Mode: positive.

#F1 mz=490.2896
104.1069: 39% C5H14NO+; 146.9819: 7% C2H5NaO4P+; 285.2428: 5% C17H33O3+; 431.2170: 100% C19H37NaO7P+; 490.2906: 11% precursor
What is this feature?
Lipid LPC 14:0 (C22H46NO7P, [M+Na]+); chains and positions are not fixed. Estimated probability 0.97. Elutes at 6.3 min.

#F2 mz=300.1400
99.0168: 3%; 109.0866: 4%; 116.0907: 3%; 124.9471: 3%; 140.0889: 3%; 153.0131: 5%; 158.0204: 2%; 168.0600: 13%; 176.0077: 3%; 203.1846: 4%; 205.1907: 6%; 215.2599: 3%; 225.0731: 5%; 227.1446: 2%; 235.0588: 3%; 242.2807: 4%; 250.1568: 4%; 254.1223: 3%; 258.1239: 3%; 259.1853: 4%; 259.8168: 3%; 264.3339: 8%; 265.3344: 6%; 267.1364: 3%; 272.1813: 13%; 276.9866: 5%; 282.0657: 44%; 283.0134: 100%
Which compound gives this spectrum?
No annotation. Elutes at 3.1 min.

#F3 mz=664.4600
121.0648: 15% C8H9O+; 131.0704: 9% C6H11O3+; 133.0860: 100% C6H13O3+; 147.0806: 10% C10H11O+; 149.0963: 4%; 165.0911: 24% C10H13O2+; 167.1069: 4%; 175.0967: 7% C8H15O4+; 177.1122: 33% C8H17O4+; 191.1069: 7% C12H15O2+; 193.1226: 3%; 209.1174: 11% C12H17O3+; 211.1330: 5% C12H19O3+; 221.1386: 8% C10H21O5+; 233.1902: 36% C16H25O+; 235.1332: 4%; 255.1591: 3%; 259.2058: 8% C18H27O+; 265.1647: 3%; 275.2374: 3%; 277.2164: 86% C18H29O2+; 303.2322: 5% C20H31O2+; 309.1914: 2%; 321.2427: 13% C20H33O3+; 535.3123: 7% C26H47O11+; 647.4365: 12% C34H63O11+; 664.4650: 9% precursor
Annotation?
C34H66NO11+; most likely C34H62O11 as [M+NH4]+. No structure assigned. Likely class: Benzene and substituted derivatives. Estimated probability 0.97. Elutes at 5.7 min.
Possible structures for C34H62O11 [M+NH4]+ (probability): Oxtoxynol-10, CC(C)(C)CC(C)(C)c1ccc(OCCOCCOCCOCCOCCOCCOCCOCCOCCOCCO)cc1 0.47; CCCCCCCCc1ccc(OCCOCCOCCOCCOCCOCCOCCOCCOCCOCCO)cc1 0.09; CCCCCC(C)(C)c1ccc(OCCOCCOCCOCCOCCOCCOCCOCCOCCOCCO)cc1 0.03; none of these 0.41

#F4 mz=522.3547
104.1068: 47% C5H14NO+; 184.0732: 100% C5H15NO4P+; 258.1101: 3%; 339.2897: 4%; 504.3452: 11% C26H51NO6P+; 522.3555: 27% precursor
What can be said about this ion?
LPC 18:1, C26H52NO7P, [M+H]+; lysophosphatidylcholine by its class-specific fragments. Elutes at 7.8 min.

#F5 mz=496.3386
104.1069: 48% C5H14NO+; 184.0734: 100% C5H15NO4P+; 258.1104: 3%; 313.2738: 4%; 478.3299: 12% C24H49NO6P+; 496.3404: 31% precursor
What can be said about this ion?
lysophosphatidylcholine; LPC 16:0; C24H50NO7P; [M+H]+. Elutes at 7.5 min.

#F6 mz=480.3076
104.1069: 38% C5H14NO+; 125.0000: 5% C2H6O4P+; 155.0105: 4%; 181.0263: 12% C5H10O5P+; 184.0735: 17% C5H15NO4P+; 216.0630: 2%; 240.0996: 17% C8H19NO5P+; 265.2527: 3%; 308.2949: 9% C20H38NO+; 339.2896: 100% C21H39O3+
What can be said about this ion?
The ion is C23H47NO7P+. Likely class: Glycerophospholipids. Estimated probability 1.00. Elutes at 8.0 min.

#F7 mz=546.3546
104.1069: 42% C5H14NO+; 184.0734: 100% C5H15NO4P+; 258.1104: 3%; 363.2900: 2%; 528.3459: 10% C28H51NO6P+; 546.3565: 23% precursor
Which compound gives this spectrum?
Level 3: LPC 20:3 | C28H52NO7P | [M+H]+. Elutes at 7.2 min.

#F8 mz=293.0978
114.0550: 3%; 132.0657: 31% C5H10NO3+; 160.0605: 100% C6H10NO4+; 247.0927: 5% C9H15N2O6+; 293.0983: 12% precursor
What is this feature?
C10H16N2O8, seen as [M+H]+; assigned to EDTA, O=C(O)CN(CCN(CC(=O)O)CC(=O)O)CC(=O)O. Likely class: Carboxylic acids and derivatives. Estimated probability 0.94. Elutes at 2.1 min.
Possible structures for C10H16N2O8 [M+H]+ (probability): EDTA, O=C(O)CN(CCN(CC(=O)O)CC(=O)O)CC(=O)O 0.94; none of these 0.06

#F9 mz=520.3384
104.1068: 46% C5H14NO+; 184.0733: 100% C5H15NO4P+; 258.1101: 3%; 337.2740: 3%; 502.3297: 12% C26H49NO6P+; 520.3400: 26% precursor
Which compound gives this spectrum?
Level 3: LPC 18:2 | C26H50NO7P | [M+H]+. The chain is known only by its carbons and double bonds. Elutes at 6.9 min.

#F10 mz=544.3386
104.1068: 47% C5H14NO+; 184.0733: 100% C5H15NO4P+; 258.1104: 3%; 485.2542: 2%; 526.3297: 9% C28H49NO6P+; 544.3401: 19% precursor
What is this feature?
Fragments are those of a lysophosphatidylcholine. Mass fits LPC 20:4, C28H50NO7P, as [M+H]+. Elutes at 6.8 min.

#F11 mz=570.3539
104.1068: 45% C5H14NO+; 124.9998: 2%; 184.0733: 100% C5H15NO4P+; 258.1100: 3%; 552.3448: 9% C30H51NO6P+; 570.3554: 18% precursor
What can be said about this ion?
Lipid: LPC 22:5 (C30H52NO7P, [M+H]+). Elutes at 6.9 min.

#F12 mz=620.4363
121.0649: 23% C8H9O+; 131.0705: 6% C6H11O3+; 133.0860: 100% C6H13O3+; 147.0807: 15% C10H11O+; 149.0963: 5% C10H13O+; 163.1120: 3%; 165.0913: 35% C10H13O2+; 167.1069: 4% C10H15O2+; 175.0968: 4% C8H15O4+; 177.1124: 30% C8H17O4+; 191.1069: 7% C12H15O2+; 193.1224: 3%; 209.1176: 14% C12H17O3+; 211.1333: 4% C12H19O3+; 221.1387: 5% C10H21O5+; 233.1903: 56% C16H25O+; 235.1331: 4%; 259.2061: 9% C18H27O+; 275.2372: 4%; 277.2166: 99% C18H29O2+; 303.2321: 3%; 321.2428: 11% C20H33O3+; 491.2856: 7% C24H43O10+; 603.4113: 6% C32H59O10+; 620.4367: 2% precursor
Best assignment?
C32H62NO10+; most likely C32H58O10 as [M+NH4]+. No structure assigned. Likely class: Benzene and substituted derivatives. Estimated probability 1.00. Elutes at 5.7 min.
Possible structures for C32H58O10 [M+NH4]+ (probability): Igepal CA, CC(C)(C)CC(C)(C)c1ccc(OCCOCCOCCOCCOCCOCCOCCOCCOCCO)cc1 0.44; CCCCCCCCc1ccc(OCCOCCOCCOCCOCCOCCOCCOCCOCCO)cc1 0.14; none of these 0.42

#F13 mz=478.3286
125.0000: 2% C2H6O4P+; 163.0158: 4% C5H8O4P+; 181.0264: 1% C5H10O5P+; 184.0737: 1% C5H15NO4P+; 239.2373: 1%; 419.2564: 15% C21H40O6P+; 420.2602: 2%; 478.3299: 100% precursor
Identity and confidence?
The ion is C24H49NO6P+. Likely class: Glycerophospholipids. Estimated probability 0.99. Elutes at 7.5 min.

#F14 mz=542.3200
146.9819: 60% C2H5NaO4P+; 337.2742: 29% C21H37O3+; 359.2560: 7% C21H36NaO3+; 483.2483: 100% C23H41NaO7P+; 542.3223: 36% precursor
What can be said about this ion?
C26H50NNaO7P+; most likely C26H50NO7P as [M+Na]+. No structure assigned. Likely class: Glycerophospholipids. Estimated probability 0.96. Elutes at 6.6 min.

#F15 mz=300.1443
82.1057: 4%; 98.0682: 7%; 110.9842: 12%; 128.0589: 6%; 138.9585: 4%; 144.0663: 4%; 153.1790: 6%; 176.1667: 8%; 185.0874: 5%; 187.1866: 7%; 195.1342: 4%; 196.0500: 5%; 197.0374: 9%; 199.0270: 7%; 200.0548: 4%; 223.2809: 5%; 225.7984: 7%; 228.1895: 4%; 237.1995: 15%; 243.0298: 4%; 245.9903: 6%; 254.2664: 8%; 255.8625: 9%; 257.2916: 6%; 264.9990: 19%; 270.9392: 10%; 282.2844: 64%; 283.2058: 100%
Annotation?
Unassigned. Elutes at 5.4 min.

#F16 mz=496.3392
104.1068: 42% C5H14NO+; 184.0733: 100% C5H15NO4P+; 258.1102: 3%; 313.2737: 3%; 478.3294: 10% C24H49NO6P+; 496.3398: 27% precursor
Identity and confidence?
Level 3: LPC 16:0 | C24H50NO7P | [M+H]+. Elutes at 8.4 min.

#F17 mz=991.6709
104.1069: 57% C5H14NO+; 105.1102: 2%; 124.9999: 3%; 184.0735: 100% C5H15NO4P+; 185.0771: 4%; 258.1106: 3%; 313.2739: 3%; 478.3302: 17%; 479.3332: 4%; 496.3407: 98%; 497.3433: 22%
Identity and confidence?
The ion is C48H101N2O14P2+. Likely class: Glycerophospholipids. Estimated probability 0.98. Elutes at 7.5 min.

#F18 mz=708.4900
121.0648: 11% C8H9O+; 131.0704: 11% C6H11O3+; 133.0860: 100% C6H13O3+; 147.0807: 10% C10H11O+; 149.0963: 4%; 165.0911: 21% C10H13O2+; 167.1066: 4% C10H15O2+; 175.0966: 9% C8H15O4+; 177.1122: 35% C8H17O4+; 191.1068: 8% C12H15O2+; 193.1226: 4%; 209.1176: 10% C12H17O3+; 211.1331: 5% C12H19O3+; 221.1386: 8% C10H21O5+; 233.1901: 37% C16H25O+; 235.1328: 5% C14H19O3+; 255.1596: 3%; 259.2059: 10% C18H27O+; 265.1646: 3%; 275.2371: 4%; 277.2164: 83% C18H29O2+; 279.1589: 2%; 303.2325: 4% C20H31O2+; 309.1909: 3%; 321.2426: 15% C20H33O3+; 579.3378: 5% C28H51O12+; 691.4627: 14% C36H67O12+; 708.4908: 13% precursor
Annotation?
C36H70NO12+; most likely C36H66O12 as [M+NH4]+. No structure assigned. Estimated probability 0.90. Elutes at 5.6 min.
Possible structures for C36H66O12 [M+NH4]+ (probability): Octoxynol-11, CC(C)(C)CC(C)(C)c1ccc(OCCOCCOCCOCCOCCOCCOCCOCCOCCOCCOCCO)cc1 0.44; CCCCCCCCc1ccc(OCCOCCOCCOCCOCCOCCOCCOCCOCCOCCOCCO)cc1 0.20; none of these 0.36

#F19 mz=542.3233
104.1069: 44% C5H14NO+; 124.9998: 2%; 184.0733: 100% C5H15NO4P+; 258.1103: 3%; 524.3141: 9% C28H47NO6P+; 542.3252: 16% precursor
What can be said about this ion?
Fragments are those of a lysophosphatidylcholine. Mass fits LPC 20:5, C28H48NO7P, as [M+H]+. Elutes at 5.9 min.

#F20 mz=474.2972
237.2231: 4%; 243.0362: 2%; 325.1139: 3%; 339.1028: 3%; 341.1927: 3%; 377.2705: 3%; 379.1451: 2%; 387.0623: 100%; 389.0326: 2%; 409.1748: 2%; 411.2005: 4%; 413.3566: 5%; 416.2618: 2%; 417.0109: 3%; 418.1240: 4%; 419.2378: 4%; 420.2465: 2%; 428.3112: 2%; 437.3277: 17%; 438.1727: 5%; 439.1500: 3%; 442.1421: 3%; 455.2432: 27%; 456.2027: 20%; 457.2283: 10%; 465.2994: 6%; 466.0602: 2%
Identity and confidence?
Not annotated. Elutes at 4.5 min.

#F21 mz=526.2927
124.9204: 3%; 180.9921: 10% C7H4NO3P+•; 269.2336: 3%; 311.2479: 3%; 385.2710: 38%; 467.2268: 15%; 482.2563: 3%; 508.2655: 100%; 509.3505: 6%
Identity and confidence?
lysophosphatidylethanolamine; LPE 22:6; C27H44NO7P; [M+H]+. Elutes at 6.8 min.

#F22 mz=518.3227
104.1069: 43% C5H14NO+; 184.0733: 100% C5H15NO4P+; 258.1102: 2%; 335.2581: 3%; 375.1721: 3%; 431.2342: 3%; 500.3138: 10% C26H47NO6P+; 518.3246: 21% precursor
Best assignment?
[M+H]+ of LPC 18:3, C26H48NO7P (rule-based lipid annotation). Elutes at 6.1 min.

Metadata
Sample origin: Homo sapiens
MS platform: LTQ Velos ETD
Preparation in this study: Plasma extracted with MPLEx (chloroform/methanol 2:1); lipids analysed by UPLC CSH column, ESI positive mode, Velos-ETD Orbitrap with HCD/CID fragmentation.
Material: blood plasma
Clinical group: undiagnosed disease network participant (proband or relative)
Method: LC-MS/MS lipidomics, positive mode
Project: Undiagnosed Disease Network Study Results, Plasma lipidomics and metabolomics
